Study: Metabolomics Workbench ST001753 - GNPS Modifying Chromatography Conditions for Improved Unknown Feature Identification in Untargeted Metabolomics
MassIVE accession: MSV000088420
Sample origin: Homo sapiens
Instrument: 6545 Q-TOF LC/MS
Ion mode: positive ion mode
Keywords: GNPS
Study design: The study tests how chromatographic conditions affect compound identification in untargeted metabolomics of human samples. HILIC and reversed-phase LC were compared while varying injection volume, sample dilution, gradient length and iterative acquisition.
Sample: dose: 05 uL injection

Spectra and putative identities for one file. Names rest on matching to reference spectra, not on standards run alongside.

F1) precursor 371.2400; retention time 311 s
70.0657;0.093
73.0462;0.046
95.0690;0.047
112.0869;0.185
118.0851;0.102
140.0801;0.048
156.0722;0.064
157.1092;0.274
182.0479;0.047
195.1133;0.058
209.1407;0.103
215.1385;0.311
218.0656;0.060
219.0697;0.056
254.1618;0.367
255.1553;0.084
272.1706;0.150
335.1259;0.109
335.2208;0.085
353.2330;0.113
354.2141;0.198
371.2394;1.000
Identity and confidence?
C16H31N6O4+; most likely C16H30N6O4 as [M+H]+. No structure assigned. Likely class: Carboxylic acids and derivatives. Confidence 0.94.
Peak assignments: 70.0657: C4H8N+ | 112.0869: C5H10N3+ | 182.0479: C11H6N2O+• | 195.1133: C10H15N2O2+ (loss of C6H16N4O2) | 209.1407: C12H19NO2+• | 215.1385: C10H19N2O3+ (loss of C6H12N4O) | 255.1553: C10H19N6O2+ (loss of C6H12O2) | 272.1706: C11H22N5O3+ (loss of C5H9NO) | 354.2141: C16H28N5O4+ (loss of NH3) | 371.2394: C16H31N6O4+ (precursor)
Structure candidates for C16H30N6O4 [M+H]+, most likely first: Arg-Pro-Val, CC(C)C(NC(=O)C1CCCN1C(=O)C(N)CCCN=C(N)N)C(=O)O (47%) | something else (53%)

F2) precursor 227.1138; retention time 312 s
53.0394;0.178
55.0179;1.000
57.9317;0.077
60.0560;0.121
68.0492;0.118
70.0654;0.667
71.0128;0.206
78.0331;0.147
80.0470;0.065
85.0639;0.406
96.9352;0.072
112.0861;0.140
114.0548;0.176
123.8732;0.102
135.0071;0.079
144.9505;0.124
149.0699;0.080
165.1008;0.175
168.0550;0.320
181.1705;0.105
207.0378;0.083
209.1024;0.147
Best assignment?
C9H15N4O3+; most likely C9H14N4O3 as [M+H]+. No structure assigned. Confidence 0.96.
Peak assignments: 53.0394: C4H5+ (loss of C5H10N4O3) | 55.0179: C3H3O+ (loss of C6H12N4O2) | 68.0492: C4H6N+ (loss of C5H9N3O3) | 70.0654: C4H8N+ (loss of C5H7N3O3) | 71.0128: C3H3O2+ (loss of C6H12N4O) | 78.0331: C5H4N+ (loss of C4H11N3O3) | 85.0639: C5H9O+ (loss of C4H6N4O2) | 112.0861: C5H10N3+ (loss of C4H5NO3) | 114.0548: C5H8NO2+ (loss of C4H7N3O) | 149.0699: C8H9N2O+ (loss of CH6N2O2) | 209.1024: C9H13N4O2+ (loss of H2O)
Structure candidates for C9H14N4O3 [M+H]+, most likely first: Nimorazole, O=[N+]([O-])c1cncn1CCN1CCOCC1 (38%) | something else (62%)

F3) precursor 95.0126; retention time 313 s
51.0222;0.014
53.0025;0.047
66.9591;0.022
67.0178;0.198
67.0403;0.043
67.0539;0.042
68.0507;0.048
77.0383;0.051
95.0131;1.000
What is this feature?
Composition C5H3O2+; not identified further. Confidence 0.97.
Peak assignments: 51.0222: C4H3+ (loss of CO2) | 53.0025: C3HO+ (loss of C2H2O) | 67.0178: C4H3O+ (loss of CO) | 95.0131: C5H3O2+ (precursor)

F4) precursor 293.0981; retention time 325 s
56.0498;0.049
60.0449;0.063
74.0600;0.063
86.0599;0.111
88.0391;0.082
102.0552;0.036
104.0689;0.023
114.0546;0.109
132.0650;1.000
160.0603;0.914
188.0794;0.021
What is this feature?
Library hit: EDTA; C10H16N2O8; [M+H]+; O=C(O)CN(CCN(CC(=O)O)CC(=O)O)CC(=O)O. A positional isomer or stereoisomer could give the same spectrum.
Peak assignments: 56.0498: C3H6N+ | 60.0449: C2H6NO+ | 74.0600: C3H8NO+ | 86.0599: C4H8NO+ | 88.0391: C3H6NO2+ | 102.0552: C4H8NO2+ (loss of C6H9NO6) | 114.0546: C5H8NO2+ (loss of C5H9NO6) | 132.0650: C5H10NO3+ (loss of C5H7NO5) | 160.0603: C6H10NO4+ (loss of C4H7NO4)

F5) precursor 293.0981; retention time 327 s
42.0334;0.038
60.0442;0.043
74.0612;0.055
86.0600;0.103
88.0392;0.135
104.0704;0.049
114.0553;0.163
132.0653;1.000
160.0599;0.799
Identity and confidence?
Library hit: EDTA; C10H16N2O8; [M+H]+; O=C(O)CN(CCN(CC(=O)O)CC(=O)O)CC(=O)O.
Peak assignments: 60.0442: C2H6NO+ | 86.0600: C4H8NO+ | 88.0392: C3H6NO2+ | 104.0704: C4H10NO2+ (loss of C6H7NO6) | 114.0553: C5H8NO2+ (loss of C5H9NO6) | 132.0653: C5H10NO3+ (loss of C5H7NO5) | 160.0599: C6H10NO4+ (loss of C4H7NO4)

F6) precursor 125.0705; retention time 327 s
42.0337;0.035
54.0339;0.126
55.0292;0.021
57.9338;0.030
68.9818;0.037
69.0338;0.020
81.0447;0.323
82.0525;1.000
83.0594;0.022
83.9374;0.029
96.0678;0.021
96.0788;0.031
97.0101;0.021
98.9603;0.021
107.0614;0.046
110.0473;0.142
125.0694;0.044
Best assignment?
C6H9N2O+; most likely C6H8N2O as [M+H]+. No structure assigned. Confidence 0.95.
Peak assignments: 54.0339: C3H4N+ (loss of C3H5NO) | 81.0447: C4H5N2+ (loss of C2H4O) | 110.0473: C5H6N2O+• | 125.0694: C6H9N2O+ (precursor)
Structure candidates for C6H8N2O [M+H]+, most likely first: 2-methoxy-3-methylpyrazine, COc1nccnc1C (22%) | something else (78%)

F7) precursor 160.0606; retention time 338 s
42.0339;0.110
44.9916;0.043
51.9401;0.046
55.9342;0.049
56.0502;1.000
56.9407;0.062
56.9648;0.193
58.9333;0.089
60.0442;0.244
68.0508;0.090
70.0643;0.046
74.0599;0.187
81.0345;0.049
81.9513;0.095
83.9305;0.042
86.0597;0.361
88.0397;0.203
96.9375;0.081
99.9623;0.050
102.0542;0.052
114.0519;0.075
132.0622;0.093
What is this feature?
C6H10NO4+; most likely C6H9NO4 as [M+H]+. No structure assigned. Likely class: Carboxylic acids and derivatives. Confidence 0.91.
Peak assignments: 42.0339: C2H4N+ (loss of C4H6O4) | 56.0502: C3H6N+ (loss of C3H4O4) | 60.0442: C2H6NO+ (loss of C4H4O3) | 70.0643: C4H8N+ (loss of C2H2O4) | 74.0599: C3H8NO+ (loss of C3H2O3) | 86.0597: C4H8NO+ (loss of C2H2O3) | 88.0397: C3H6NO2+ (loss of C3H4O2) | 102.0542: C4H8NO2+ (loss of C2H2O2)
Structure candidates, most likely first: 2-(2-oxomorpholin-4-yl)acetic acid, O=C(O)CN1CCOC(=O)C1 as [M+H]+ (32%) | N-(2-hydroxyethyl)iminodiacetic acid, O=C(O)CN(CCO)CC(=O)O as [M+H-H2O]+ (23%) | 4-(2-hydroxyethyl)morpholine-2,5-dione, O=C1CN(CCO)C(=O)CO1 as [M+H]+ (7%) | something else (38%)

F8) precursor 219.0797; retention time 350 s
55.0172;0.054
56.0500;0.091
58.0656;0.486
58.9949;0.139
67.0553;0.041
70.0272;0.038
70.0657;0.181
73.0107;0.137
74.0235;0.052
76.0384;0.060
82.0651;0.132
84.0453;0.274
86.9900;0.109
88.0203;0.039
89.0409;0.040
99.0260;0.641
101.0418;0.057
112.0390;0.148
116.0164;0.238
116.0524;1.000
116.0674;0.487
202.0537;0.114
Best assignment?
C8H15N2O3S+; most likely C8H14N2O3S as [M+H]+. No structure assigned. Likely class: Carboxylic acids and derivatives. Confidence 0.99.
Peak assignments: 55.0172: C3H3O+ (loss of C5H12N2O2S) | 56.0500: C3H6N+ (loss of C5H9NO3S) | 58.0656: C3H8N+ (loss of C5H7NO3S) | 58.9949: C2H3S+ (loss of C6H12N2O3) | 70.0657: C4H8N+ (loss of C4H7NO3S) | 73.0107: C3H5S+ (loss of C5H10N2O3) | 74.0235: C2H4NO2+ (loss of C6H11NOS) | 76.0384: C2H6NO2+ (loss of C6H9NOS) | 82.0651: C5H8N+ (loss of C3H7NO3S) | 86.9900: C3H3OS+ (loss of C5H12N2O2) | 89.0409: C4H9S+ (loss of C4H6N2O3) | 99.0260: C5H7S+ (loss of C3H8N2O3) | 101.0418: C5H9S+ (loss of C3H6N2O3) | 112.0390: C5H6NO2+ (loss of C3H9NOS) | 116.0164: C4H6NOS+ (loss of C4H9NO2) | 116.0524: C5H10NS+ (loss of C3H5NO3) | 202.0537: C8H12NO3S+ (loss of NH3)
Structure candidates for C8H14N2O3S [M+H]+, most likely first: CC1(C)NC(C(=O)NCC(=O)O)CS1 (in silico) (11%) | CCC1NC(C(=O)NCC(=O)O)CS1 (in silico) (6%) | C=CCSCC(N)C(=O)NCC(=O)O (in silico) (3%) | something else (80%)
